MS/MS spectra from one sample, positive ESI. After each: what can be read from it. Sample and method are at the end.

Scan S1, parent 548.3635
- over 60%: 89.060 [C4H9O2+], 103.039 [C4H7O3+], 133.086, 548.364 [precursor]
- 25 to 60%: 503.306 [C22H47O12+ loss of C2H7N]
- 5 to 25%: 60.929, 87.044 [C4H7O2+], 131.070 [C6H11O3+], 147.065 [C6H11O4+], 177.112 [C8H17O4+], 191.091 [C8H15O5+], 221.139 [C10H21O5+], 504.309, 513.254, 531.266
- up to 5%: 59.050, 60.927, 90.063, 103.076 [C5H11O2+], 107.070 [C4H11O3+], 134.089, 175.097
Interpretation: Likely formula C24H50O12 ([M+NH4]+, ion C24H54NO12+). Class: Organooxygen compounds. Confidence 0.92. Retention time: 402 s. CE 30.

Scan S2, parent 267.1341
- over 60%: 221.128 [C12H17N2O2+ loss of CH2O2], 249.123 [C13H17N2O3+ loss of H2O], 267.134 [precursor]
- 5 to 25%: 149.107 [C9H13N2+], 175.122 [C11H15N2+ loss of C2H4O4], 177.103 [C10H13N2O+ loss of C3H6O3], 187.122 [C12H15N2+ loss of CH4O4], 203.119 [C12H15N2O+ loss of CH2O2 + H2O], 250.126
- up to 5%: 70.066, 73.029 [C3H5O2+], 89.060 [C4H9O2+], 95.086, 120.901, 130.050 [C5H8NO3+], 133.086, 158.843, 160.968, 208.043, 222.131
Interpretation: Likely formula C13H18N2O4 ([M+H]+, ion C13H19N2O4+). Confidence 0.92. Retention time: 403 s. CE 30.

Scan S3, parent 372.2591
- over 60%: 89.060 [C4H9O2+]
- 25 to 60%: 133.086, 355.233 [C16H35O8+ loss of NH3]
- 5 to 25%: 59.050 [C3H7O+], 70.066, 73.029 [C3H5O2+], 86.097, 87.044 [C4H7O2+], 103.075 [C5H11O2+], 116.071, 117.054 [C5H9O3+], 147.066 [C6H11O4+], 177.111 [C8H17O4+], 297.191 [C13H29O7+ loss of C3H9NO], 355.193
- up to 5%: 72.081, 91.057, 103.107, 127.989, 129.055, 131.070 [C6H11O3+], 134.080
Interpretation: Likely formula C16H34O8 ([M+NH4]+, ion C16H38NO8+). Class: Organooxygen compounds. Confidence 0.95. Retention time: 401 s. CE 30.
Structure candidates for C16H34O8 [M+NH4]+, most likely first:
COCCOCCOCCOCCOCCOCCOCCOC 0.08
CC(O)COC(C)COCCOCCOCCOCCOCCO (in silico) 0.06
OCCCOCCOCCOCCOCCOCCOCCCO 0.04
not listed 0.82

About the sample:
Acquired on: Thermo Scientific Q Exactive Plus
